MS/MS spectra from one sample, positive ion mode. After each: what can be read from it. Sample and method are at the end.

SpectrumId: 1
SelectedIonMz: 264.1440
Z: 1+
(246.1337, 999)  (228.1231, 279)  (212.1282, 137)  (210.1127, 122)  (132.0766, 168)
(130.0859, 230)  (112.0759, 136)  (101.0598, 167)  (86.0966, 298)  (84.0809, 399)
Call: Likely formula C11H21NO6 ([M+H]+, ion C11H22NO6+). Confidence 0.94. Retention time: 0.3 min.
Fragment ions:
  m/z 84.0809 C5H10N+
  m/z 86.0966 C5H12N+
  m/z 101.0598 C5H9O2+
  m/z 112.0759 C6H10NO+
  m/z 130.0859 C6H12NO2+
  m/z 210.1127 C11H16NO3+ (loss of 3 H2O)
  m/z 228.1231 C11H18NO4+ (loss of 2 H2O)
  m/z 246.1337 C11H20NO5+ (loss of H2O)

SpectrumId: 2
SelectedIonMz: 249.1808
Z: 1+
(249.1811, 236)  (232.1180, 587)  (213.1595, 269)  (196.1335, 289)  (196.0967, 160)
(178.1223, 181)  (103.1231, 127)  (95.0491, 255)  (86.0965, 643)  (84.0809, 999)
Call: Likely formula C11H24N2O4 ([M+H]+, ion C11H25N2O4+). Confidence 0.95. Retention time: 0.3 min.
Fragment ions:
  m/z 84.0809 C5H10N+
  m/z 86.0965 C5H12N+
  m/z 95.0491 C6H7O+
  m/z 103.1231 C5H15N2+
  m/z 178.1223 C11H16NO+ (loss of H9NO3)
  m/z 196.1335 C11H18NO2+ (loss of 2 H2O + NH3)
  m/z 213.1595 C11H21N2O2+ (loss of 2 H2O)
  m/z 249.1811 C11H25N2O4+ precursor

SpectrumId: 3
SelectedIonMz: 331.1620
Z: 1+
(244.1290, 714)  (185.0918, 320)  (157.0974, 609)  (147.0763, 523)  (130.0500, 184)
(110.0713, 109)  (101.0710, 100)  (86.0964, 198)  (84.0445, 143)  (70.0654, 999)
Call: Likely formula C13H22N4O6 ([M+H]+, ion C13H23N4O6+). Likely class: Polypeptides. Confidence 1.00. Retention time: 0.4 min.
Fragment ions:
  m/z 70.0654 C4H8N+
  m/z 84.0445 C4H6NO+
  m/z 86.0964 C5H12N+
  m/z 101.0710 C4H9N2O+
  m/z 110.0713 C5H8N3+
  m/z 130.0500 C5H8NO3+
  m/z 147.0763 C5H11N2O3+
  m/z 157.0974 C7H13N2O2+
  m/z 185.0918 C8H13N2O3+
  m/z 244.1290 C10H18N3O4+ (loss of C3H5NO2)
Ranked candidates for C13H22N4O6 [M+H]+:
  Ser-Pro-Gln, NC(=O)CCC(NC(=O)C1CCCN1C(=O)C(N)CO)C(=O)O 49%
  something else 51%

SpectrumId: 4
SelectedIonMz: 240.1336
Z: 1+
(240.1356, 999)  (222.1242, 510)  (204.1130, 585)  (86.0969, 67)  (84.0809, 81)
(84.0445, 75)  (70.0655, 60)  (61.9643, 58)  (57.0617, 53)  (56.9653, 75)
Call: Likely formula C11H17N3O3 ([M+H]+, ion C11H18N3O3+). Confidence 0.92. Retention time: 0.6 min.
Fragment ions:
  m/z 70.0655 C4H8N+
  m/z 84.0445 C4H6NO+
  m/z 84.0809 C5H10N+
  m/z 86.0969 C5H12N+
  m/z 204.1130 C11H14N3O+ (loss of 2 H2O)
  m/z 222.1242 C11H16N3O2+ (loss of H2O)
  m/z 240.1356 C11H18N3O3+ precursor

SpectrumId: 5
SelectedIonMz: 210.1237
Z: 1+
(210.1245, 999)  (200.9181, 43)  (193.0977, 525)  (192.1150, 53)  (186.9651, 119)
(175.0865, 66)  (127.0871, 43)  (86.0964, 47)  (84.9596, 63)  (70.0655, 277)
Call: The ion is C10H16N3O2+. Confidence 0.91. Retention time: 0.7 min.
Fragment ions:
  m/z 70.0655 C4H8N+
  m/z 86.0964 C5H12N+
  m/z 127.0871 C6H11N2O+ (loss of C4H5NO)
  m/z 175.0865 C10H11N2O+ (loss of H2O + NH3)
  m/z 193.0977 C10H13N2O2+ (loss of NH3)
  m/z 210.1245 C10H16N3O2+ precursor

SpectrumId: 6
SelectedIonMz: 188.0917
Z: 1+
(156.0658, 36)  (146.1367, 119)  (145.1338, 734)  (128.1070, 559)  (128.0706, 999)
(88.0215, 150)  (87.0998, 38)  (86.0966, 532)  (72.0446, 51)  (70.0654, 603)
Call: Likely formula C8H13NO4 ([M+H]+, ion C8H14NO4+). Likely class: Carboxylic acids and derivatives. Confidence 0.96. Retention time: 0.8 min.
Fragment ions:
  m/z 70.0654 C4H8N+
  m/z 72.0446 C3H6NO+
  m/z 86.0966 C5H12N+
  m/z 128.0706 C6H10NO2+ (loss of C2H4O2)

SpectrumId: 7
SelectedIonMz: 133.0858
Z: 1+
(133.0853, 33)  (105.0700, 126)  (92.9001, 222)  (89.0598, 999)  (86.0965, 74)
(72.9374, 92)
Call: The ion is C6H13O3+. May be an in-source fragment. Confidence 1.00. Retention time: 1.0 min.
Fragment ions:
  m/z 89.0598 C4H9O2+ (loss of C2H4O)
  m/z 133.0853 C6H13O3+ precursor

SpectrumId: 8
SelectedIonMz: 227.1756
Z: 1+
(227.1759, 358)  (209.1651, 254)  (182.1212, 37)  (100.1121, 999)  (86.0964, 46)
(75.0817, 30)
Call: The ion is C12H23N2O2+. Confidence 0.98. Retention time: 1.2 min.
Fragment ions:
  m/z 86.0964 C5H12N+
  m/z 100.1121 C6H14N+
  m/z 209.1651 C12H21N2O+ (loss of H2O)
  m/z 227.1759 C12H23N2O2+ precursor

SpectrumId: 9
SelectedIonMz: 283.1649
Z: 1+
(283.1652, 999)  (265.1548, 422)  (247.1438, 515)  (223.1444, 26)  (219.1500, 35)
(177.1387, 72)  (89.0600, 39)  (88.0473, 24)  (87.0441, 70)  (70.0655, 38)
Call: Likely formula C14H22N2O4 ([M+H]+, ion C14H23N2O4+). Confidence 0.86. Retention time: 2.4 min.
Fragment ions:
  m/z 70.0655 C4H8N+
  m/z 87.0441 C4H7O2+
  m/z 177.1387 C11H17N2+
  m/z 219.1500 C13H19N2O+ (loss of CH2O2 + H2O)
  m/z 223.1444 C12H19N2O2+ (loss of C2H4O2)
  m/z 247.1438 C14H19N2O2+ (loss of 2 H2O)
  m/z 265.1548 C14H21N2O3+ (loss of H2O)
  m/z 283.1652 C14H23N2O4+ precursor

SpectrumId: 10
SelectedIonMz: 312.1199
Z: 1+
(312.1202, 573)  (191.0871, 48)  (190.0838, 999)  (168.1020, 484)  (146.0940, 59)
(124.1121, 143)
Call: [M+Na]+ of C16H19NO4: Benzoylecgonine, CN1C2CCC1C(C(=O)O)C(OC(=O)c1ccccc1)C2. Likely class: Benzene and substituted derivatives. Confidence 0.93. Retention time: 2.5 min.
Fragment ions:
  m/z 124.1121 C8H14N+
  m/z 146.0940 C8H13NNa+
  m/z 168.1020 C9H14NO2+ (*C1CC2CCC(C1C(=O)O)N2C)
  m/z 190.0838 C9H13NNaO2+
  m/z 312.1202 C16H19NNaO4+ precursor
Ranked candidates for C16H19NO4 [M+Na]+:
  Benzoylecgonine, CN1C2CCC1C(C(=O)O)C(OC(=O)c1ccccc1)C2 93%
  something else 7%

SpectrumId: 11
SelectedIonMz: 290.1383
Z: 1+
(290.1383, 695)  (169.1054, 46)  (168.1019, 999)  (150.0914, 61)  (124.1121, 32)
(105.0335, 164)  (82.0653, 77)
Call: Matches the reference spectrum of Benzoylecgonine. Formula C16H19NO4, ion [M+H]+, structure CN1C2CCC1C(C(=O)O)C(OC(=O)c1ccccc1)C2. Retention time: 2.5 min.
Fragment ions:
  m/z 82.0653 C5H8N+
  m/z 105.0335 C7H5O+ benzoyl
  m/z 124.1121 C8H14N+
  m/z 150.0914 C9H12NO+
  m/z 168.1019 C9H14NO2+ (*C1CC2CCC(C1C(=O)O)N2C)
  m/z 290.1383 C16H20NO4+ precursor

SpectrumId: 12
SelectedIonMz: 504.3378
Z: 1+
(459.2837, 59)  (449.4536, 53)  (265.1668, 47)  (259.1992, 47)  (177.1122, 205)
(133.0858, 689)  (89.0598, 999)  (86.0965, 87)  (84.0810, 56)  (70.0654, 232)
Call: The ion is C22H50NO11+. Likely class: Organooxygen compounds. Confidence 0.97. Retention time: 2.8 min.
Fragment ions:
  m/z 89.0598 C4H9O2+
  m/z 133.0858 C6H13O3+
  m/z 177.1122 C8H17O4+

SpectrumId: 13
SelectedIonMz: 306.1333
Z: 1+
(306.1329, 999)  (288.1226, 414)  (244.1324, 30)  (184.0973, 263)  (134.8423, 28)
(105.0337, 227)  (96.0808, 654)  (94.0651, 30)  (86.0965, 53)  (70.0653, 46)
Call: Likely formula C16H19NO5 ([M+H]+, ion C16H20NO5+). Confidence 0.94. Retention time: 2.8 min.
Fragment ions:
  m/z 70.0653 C4H8N+
  m/z 86.0965 C5H12N+
  m/z 94.0651 C6H8N+
  m/z 96.0808 C6H10N+
  m/z 105.0337 C7H5O+
  m/z 184.0973 C9H14NO3+
  m/z 244.1324 C15H18NO2+ (loss of CH2O3)
  m/z 288.1226 C16H18NO4+ (loss of H2O)
  m/z 306.1329 C16H20NO5+ precursor
Ranked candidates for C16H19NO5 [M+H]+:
  CN1C2CCC1C(OC(=O)c1ccccc1)(C(=O)O)C(O)C2 26%
  CN1C2CCC1(OC(=O)c1ccccc1)C(C(=O)O)C(O)C2 6%
  CN1C2CCC1C(C(=O)O)(C(=O)c1ccccc1)C(O)(O)C2 5%
  CN1C2CCC1C(O)(C(=O)O)C(OC(=O)c1ccccc1)C2 (in silico) 3%
  something else 60%

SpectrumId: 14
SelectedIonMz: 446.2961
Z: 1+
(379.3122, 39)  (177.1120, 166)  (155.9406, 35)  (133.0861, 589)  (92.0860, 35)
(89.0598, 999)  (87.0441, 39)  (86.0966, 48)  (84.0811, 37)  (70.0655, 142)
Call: Likely formula C19H40O10 ([M+NH4]+, ion C19H44NO10+). Likely class: Organooxygen compounds. Confidence 0.98. Retention time: 2.8 min.
Fragment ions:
  m/z 89.0598 C4H9O2+
  m/z 133.0861 C6H13O3+
  m/z 177.1120 C8H17O4+
Ranked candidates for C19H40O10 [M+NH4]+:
  nonaethylene glycol monomethyl ether, COCCOCCOCCOCCOCCOCCOCCOCCOCCO 30%
  OCCOCCOCCCOCCOCCOCCOCCOCCOCCO (in silico) 3%
  something else 67%

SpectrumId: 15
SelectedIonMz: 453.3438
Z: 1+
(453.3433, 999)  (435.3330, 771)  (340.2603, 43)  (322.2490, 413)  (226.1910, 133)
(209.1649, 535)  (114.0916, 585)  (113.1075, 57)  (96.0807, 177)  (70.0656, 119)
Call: The ion is C24H45N4O4+. Likely class: Lactams. Confidence 0.99. Retention time: 2.9 min.
Fragment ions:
  m/z 70.0656 C4H8N+
  m/z 96.0807 C6H10N+
  m/z 113.1075 C6H13N2+
  m/z 114.0916 C6H12NO+
  m/z 209.1649 C12H21N2O+
  m/z 226.1910 C12H24N3O+
  m/z 322.2490 C18H32N3O2+
  m/z 340.2603 C18H34N3O3+
  m/z 435.3330 C24H43N4O3+ (loss of H2O)
  m/z 453.3433 C24H45N4O4+ precursor

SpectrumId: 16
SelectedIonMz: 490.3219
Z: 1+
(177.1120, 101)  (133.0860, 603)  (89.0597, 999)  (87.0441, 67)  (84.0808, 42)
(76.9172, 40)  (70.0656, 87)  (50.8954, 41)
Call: Likely formula C21H44O11 ([M+NH4]+, ion C21H48NO11+). Likely class: Organooxygen compounds. Confidence 0.99. Retention time: 3.0 min.
Fragment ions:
  m/z 87.0441 C4H7O2+
  m/z 89.0597 C4H9O2+
  m/z 133.0860 C6H13O3+
  m/z 177.1120 C8H17O4+
Ranked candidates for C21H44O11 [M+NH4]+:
  COCCOCCOCCOCCOCCOCCOCCOCCOCCOCCO 30%
  OCCOCCOCCOCCOCCCOCCOCCOCCOCCOCCO (in silico) 3%
  CC(O)COCCOCCOCCOCCOCCOCCOCCOCCOCCO 3%
  something else 64%

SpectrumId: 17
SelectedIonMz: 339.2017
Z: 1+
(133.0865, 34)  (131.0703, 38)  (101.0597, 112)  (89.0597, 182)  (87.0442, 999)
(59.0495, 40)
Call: Likely formula C15H30O8 ([M+H]+, ion C15H31O8+). Confidence 0.91. Retention time: 3.0 min.
Fragment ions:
  m/z 59.0495 C3H7O+
  m/z 87.0442 C4H7O2+
  m/z 89.0597 C4H9O2+
  m/z 101.0597 C5H9O2+
Ranked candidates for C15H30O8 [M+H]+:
  COCCOCCOCCOCCOCCOCCC(=O)OC 10%
  CCOC(=O)COCCOCCOCCOCCOCCOC 4%
  something else 86%

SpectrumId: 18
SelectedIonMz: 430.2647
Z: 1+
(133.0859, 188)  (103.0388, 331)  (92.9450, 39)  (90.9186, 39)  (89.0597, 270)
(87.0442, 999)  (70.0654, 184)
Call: Likely formula C18H36O10 ([M+NH4]+, ion C18H40NO10+). Confidence 0.97. Retention time: 3.0 min.
Fragment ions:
  m/z 87.0442 C4H7O2+
  m/z 89.0597 C4H9O2+
  m/z 103.0388 C4H7O3+
  m/z 133.0859 C6H13O3+
Ranked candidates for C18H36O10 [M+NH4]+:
  CC(=O)OCCOCCOCCOCCOCCOCCOCCOCCO (in silico) 19%
  OCCOCCOCCOC=COCCOCCOCCOCCOCCO 4%
  something else 77%

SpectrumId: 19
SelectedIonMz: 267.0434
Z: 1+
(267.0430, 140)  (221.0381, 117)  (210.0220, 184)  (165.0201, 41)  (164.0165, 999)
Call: Likely formula C11H10N2O4S ([M+H]+, ion C11H11N2O4S+). Likely class: Carboxylic acids and derivatives. Confidence 0.98. Retention time: 3.0 min.
Fragment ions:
  m/z 164.0165 C8H6NOS+
  m/z 210.0220 C9H8NO3S+ (loss of C2H3NO)
  m/z 221.0381 C10H9N2O2S+ (loss of CH2O2)
  m/z 267.0430 C11H11N2O4S+ precursor

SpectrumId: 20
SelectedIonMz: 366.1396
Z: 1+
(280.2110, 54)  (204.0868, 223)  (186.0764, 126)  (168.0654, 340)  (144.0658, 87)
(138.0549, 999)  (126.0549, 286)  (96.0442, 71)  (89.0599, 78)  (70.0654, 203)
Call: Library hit: Gal.beta.1-4GlcNAc; C14H25NO11; [M+H-H2O]+; CC(=O)NC1C(O)OC(CO)C(OC2OC(CO)C(O)C(O)C2O)C1O. Ambiguous: Glycan Lacto-N-biose (CC(=O)NC1C(O)OC(CO)C(O)C1OC1OC(CO)C(O)C(O)C1O) fits too. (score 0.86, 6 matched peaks). Retention time: 3.1 min.
Fragment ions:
  m/z 126.0549 C6H8NO2+
  m/z 138.0549 C7H8NO2+
  m/z 144.0658 C6H10NO3+
  m/z 168.0654 C8H10NO3+
  m/z 186.0764 C8H12NO4+
  m/z 204.0868 C8H14NO5+

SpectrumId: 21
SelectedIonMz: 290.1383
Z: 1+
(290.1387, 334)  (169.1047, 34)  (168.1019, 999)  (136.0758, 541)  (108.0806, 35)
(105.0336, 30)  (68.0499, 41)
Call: Level 2: Norcocaine | C16H19NO4 | [M+H]+ | COC(=O)C1C2CCC(CC1OC(=O)c1ccccc1)N2. Belongs to Benzenoids / Benzene and substituted derivatives. Retention time: 3.2 min.
Fragment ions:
  m/z 68.0499 C4H6N+
  m/z 105.0336 C7H5O+ benzoyl
  m/z 108.0806 C7H10N+
  m/z 136.0758 C8H10NO+
  m/z 168.1019 C9H14NO2+ (*C1CC2CCC(N2)C1C(=O)OC)
  m/z 290.1387 C16H20NO4+ precursor

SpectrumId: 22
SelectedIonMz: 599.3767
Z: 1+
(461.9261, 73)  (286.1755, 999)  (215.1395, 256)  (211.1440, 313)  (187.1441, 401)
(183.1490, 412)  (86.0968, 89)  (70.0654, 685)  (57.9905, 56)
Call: Likely formula C28H50N6O8 ([M+H]+, ion C28H51N6O8+). Confidence 0.99. Retention time: 3.2 min.
Fragment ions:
  m/z 70.0654 C4H8N+
  m/z 86.0968 C5H12N+
  m/z 183.1490 C10H19N2O+
  m/z 187.1441 C9H19N2O2+
  m/z 211.1440 C11H19N2O2+
  m/z 215.1395 C10H19N2O3+
  m/z 286.1755 C13H24N3O4+

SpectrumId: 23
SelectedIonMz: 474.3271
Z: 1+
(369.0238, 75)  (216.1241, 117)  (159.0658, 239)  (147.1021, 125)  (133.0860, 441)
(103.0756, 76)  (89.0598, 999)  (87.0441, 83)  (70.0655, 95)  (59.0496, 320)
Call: Likely formula C21H44O10 ([M+NH4]+, ion C21H48NO10+). Likely class: Organooxygen compounds. Confidence 0.96. Retention time: 3.3 min.
Fragment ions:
  m/z 59.0496 C3H7O+
  m/z 87.0441 C4H7O2+
  m/z 89.0598 C4H9O2+
  m/z 103.0756 C5H11O2+
  m/z 133.0860 C6H13O3+
  m/z 147.1021 C7H15O3+
  m/z 159.0658 C7H11O4+
  m/z 216.1241 C10H18NO4+
Ranked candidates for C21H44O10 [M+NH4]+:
  CCOCCOCCOCCOCCOCCOCCOCCOCCOCCOC 12%
  something else 88%

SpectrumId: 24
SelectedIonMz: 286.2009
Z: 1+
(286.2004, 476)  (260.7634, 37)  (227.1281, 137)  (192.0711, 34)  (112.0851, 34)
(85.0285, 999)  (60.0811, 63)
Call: Lipid: CAR 8:1 (C15H27NO4, [M+H]+). Retention time: 3.4 min.
Fragment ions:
  m/z 60.0811 C3H10N+
  m/z 85.0285 C4H5O2+
  m/z 227.1281 C12H19O4+ (loss of C3H9N)
  m/z 286.2004 C15H28NO4+ precursor

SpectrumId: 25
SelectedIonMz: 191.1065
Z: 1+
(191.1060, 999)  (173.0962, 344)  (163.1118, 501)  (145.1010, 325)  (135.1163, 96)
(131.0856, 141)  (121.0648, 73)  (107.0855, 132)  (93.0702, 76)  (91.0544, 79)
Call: The ion is C12H15O2+. Confidence 1.00. Retention time: 3.5 min.
Fragment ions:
  m/z 91.0544 C7H7+
  m/z 93.0702 C7H9+ (loss of C5H6O2)
  m/z 107.0855 C8H11+ (loss of C4H4O2)
  m/z 121.0648 C8H9O+ (loss of C4H6O)
  m/z 131.0856 C10H11+ (loss of C2H4O2)
  m/z 135.1163 C10H15+ (loss of C2O2)
  m/z 145.1010 C11H13+ (loss of CH2O2)
  m/z 163.1118 C11H15O+ (loss of CO)
  m/z 173.0962 C12H13O+ (loss of H2O)
  m/z 191.1060 C12H15O2+ precursor

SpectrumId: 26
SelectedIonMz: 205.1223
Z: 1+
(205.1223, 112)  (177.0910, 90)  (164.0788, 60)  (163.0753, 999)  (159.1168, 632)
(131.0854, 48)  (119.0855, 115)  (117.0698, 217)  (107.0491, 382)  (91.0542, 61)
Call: The ion is C13H17O2+. Likely class: Phenylpropanoic acids. Confidence 1.00. Retention time: 3.7 min.
Fragment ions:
  m/z 91.0542 C7H7+
  m/z 107.0491 C7H7O+ (loss of C6H10O)
  m/z 117.0698 C9H9+ (loss of C4H8O2)
  m/z 119.0855 C9H11+ (loss of C4H6O2)
  m/z 131.0854 C10H11+ (loss of C3H6O2)
  m/z 159.1168 C12H15+ (loss of CH2O2)
  m/z 163.0753 C10H11O2+ (loss of C3H6)
  m/z 177.0910 C11H13O2+ (loss of C2H4)
  m/z 205.1223 C13H17O2+ precursor

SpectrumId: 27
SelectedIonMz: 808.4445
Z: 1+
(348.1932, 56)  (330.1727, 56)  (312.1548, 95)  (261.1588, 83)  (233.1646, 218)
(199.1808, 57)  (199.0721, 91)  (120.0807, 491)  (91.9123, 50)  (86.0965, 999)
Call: Likely formula C38H61N7O12 ([M+H]+, ion C38H62N7O12+). Likely class: Polypeptides. Confidence 0.92. Retention time: 3.7 min.
Fragment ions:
  m/z 86.0965 C5H12N+
  m/z 120.0807 C8H10N+
  m/z 199.1808 C11H23N2O+
  m/z 233.1646 C14H21N2O+
  m/z 312.1548 C14H22N3O5+

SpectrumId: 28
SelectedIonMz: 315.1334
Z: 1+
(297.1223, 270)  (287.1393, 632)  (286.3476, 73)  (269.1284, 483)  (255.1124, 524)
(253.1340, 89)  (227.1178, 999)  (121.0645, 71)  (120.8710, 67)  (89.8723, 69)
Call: Likely formula C17H18N2O4 ([M+H]+, ion C17H19N2O4+). Confidence 0.96. Retention time: 3.8 min.
Fragment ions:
  m/z 121.0645 C8H9O+
  m/z 227.1178 C14H15N2O+ (loss of C3H4O3)
  m/z 253.1340 C16H17N2O+ (loss of CH2O3)
  m/z 255.1124 C15H15N2O2+ (loss of C2H4O2)
  m/z 269.1284 C16H17N2O2+ (loss of CH2O2)
  m/z 287.1393 C16H19N2O3+ (loss of CO)
  m/z 297.1223 C17H17N2O3+ (loss of H2O)

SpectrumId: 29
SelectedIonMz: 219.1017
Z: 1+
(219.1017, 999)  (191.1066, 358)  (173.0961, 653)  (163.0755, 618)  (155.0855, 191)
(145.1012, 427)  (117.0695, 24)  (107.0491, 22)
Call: The ion is C13H15O3+. Likely class: Phenylpropanoic acids. Confidence 1.00. Retention time: 3.8 min.
Fragment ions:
  m/z 145.1012 C11H13+ (loss of C2H2O3)
  m/z 155.0855 C12H11+ (loss of CH2O2 + H2O)
  m/z 163.0755 C10H11O2+ (loss of C3H4O)
  m/z 173.0961 C12H13O+ (loss of CH2O2)
  m/z 191.1066 C12H15O2+ (loss of CO)
  m/z 219.1017 C13H15O3+ precursor
Ranked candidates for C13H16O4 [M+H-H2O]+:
  Ibuprofen carboxy acid, CC(Cc1ccc(C(C)C(=O)O)cc1)C(=O)O 30%
  something else 70%

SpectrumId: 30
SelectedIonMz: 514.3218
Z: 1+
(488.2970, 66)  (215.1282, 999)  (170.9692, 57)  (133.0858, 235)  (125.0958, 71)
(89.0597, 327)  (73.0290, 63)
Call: Likely formula C23H44O11 ([M+NH4]+, ion C23H48NO11+). Confidence 0.97. Retention time: 4.0 min.
Fragment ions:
  m/z 73.0290 C3H5O2+
  m/z 89.0597 C4H9O2+
  m/z 125.0958 C8H13O+
  m/z 133.0858 C6H13O3+
  m/z 215.1282 C11H19O4+

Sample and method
Organism or sample type: Homo sapiens
MS platform: Q Exactive
Time: 10:00 h
Material: saliva
Extract: 80% methanol
Study: SEED - Saliva Dataset
Accession: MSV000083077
